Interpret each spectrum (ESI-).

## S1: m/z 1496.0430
0-4%: 77.9868
4-15%: 78.9581 [O3P-], 101.0736, 152.9954 [C3H6O5P-], 337.4072, 712.0033, 767.1049, 850.1549, 1151.9141, 1222.3682
15-50%: 255.2337 [C16H31O2-], 304.2306
50-100%: 281.2481, 747.5165
What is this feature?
The ion is C80H153O20P2-. Class: Glycerophospholipids. Another ion of the same compound would help confirm this. (p = 0.94). Retention time: 4.5 min. CE 30.

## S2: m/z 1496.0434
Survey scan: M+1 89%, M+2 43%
0-4%: 78.9579, 483.2751
4-15%: 152.9948, 304.2397
15-50%: 255.2327 [C16H31O2-], 747.5189
50-100%: 281.2486
Annotation?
The ion is C80H153O20P2-. Another ion of the same compound would help confirm this. (p = 0.96). Retention time: 4.5 min. CE 30.

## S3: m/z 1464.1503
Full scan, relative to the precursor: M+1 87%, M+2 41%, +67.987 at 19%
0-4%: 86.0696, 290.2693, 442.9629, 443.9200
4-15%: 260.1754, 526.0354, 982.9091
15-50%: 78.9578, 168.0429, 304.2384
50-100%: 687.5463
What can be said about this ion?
No confident match or formula. Retention time: 4.7 min. CE 30.

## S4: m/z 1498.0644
0-4%: 304.2650
4-15%: 78.9577, 140.0105, 196.0383 [C5H11NO5P-], 259.2433 [C19H31-]
15-50%: 329.2487, 462.3008
50-100%: 303.2332 [C20H31O2-], 748.5300
Which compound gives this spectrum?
The ion is C86H151N2O14P2-. Another ion of the same compound would help confirm this. (p = 0.95). Retention time: 5.3 min. CE 30.

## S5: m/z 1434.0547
4-15%: 169.8460, 216.2632, 238.7490, 366.0396, 448.0915, 710.9399, 1121.1880
15-50%: 304.2551
50-100%: 255.2327 [C16H31O2-], 281.2485, 716.5237
Best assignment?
The ion is C78H151N2O16P2-. Class: Glycerophospholipids. Another ion of the same compound would help confirm this. (p = 0.97). Retention time: 5.5 min. CE 30.

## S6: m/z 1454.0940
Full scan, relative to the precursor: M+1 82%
4-15%: 178.1441 [C8H20NO3-], 303.2343 [C20H31O2-], 325.1714, 711.0048, 922.3044, 1428.2952
15-50%: 304.2354, 726.5426
50-100%: 281.2484
What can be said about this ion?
The ion is C82H155N2O14P2-. Class: Glycerophospholipids. Another ion of the same compound would help confirm this. (p = 0.94). Retention time: 5.9 min. CE 30.

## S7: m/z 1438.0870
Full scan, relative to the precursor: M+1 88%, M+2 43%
4-15%: 255.2313, 267.2371, 304.2599, 851.6880, 1340.7389
50-100%: 269.2486 [C17H33O2-], 718.5410
Identity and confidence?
The ion is C78H155N2O16P2-. Another ion of the same compound would help confirm this. (p = 0.93). Retention time: 6.1 min. CE 30.

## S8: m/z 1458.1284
0-4%: 1133.8019, 1268.2819
4-15%: 304.2369, 309.2792 [C20H37O2-], 464.3148
50-100%: 281.2486, 728.5605
Best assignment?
The ion is C82H159N2O14P2-. Class: Glycerophospholipids. Another ion of the same compound would help confirm this. (p = 0.90). Retention time: 6.5 min. CE 30.

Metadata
Species: Homo sapiens
Mass spectrometer: Thermo Q Exactive HF hybrid Orbitrap
Preparation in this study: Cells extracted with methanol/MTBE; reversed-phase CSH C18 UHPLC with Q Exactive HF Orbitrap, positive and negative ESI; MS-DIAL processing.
Time: 6 days
Treatment: fatty acid supplementation
Mass range: highmz
Genotype: HADHA mutant
Material: iPSC-derived cardiomyocytes
Method: reversed phase C18, negative mode
Dataset: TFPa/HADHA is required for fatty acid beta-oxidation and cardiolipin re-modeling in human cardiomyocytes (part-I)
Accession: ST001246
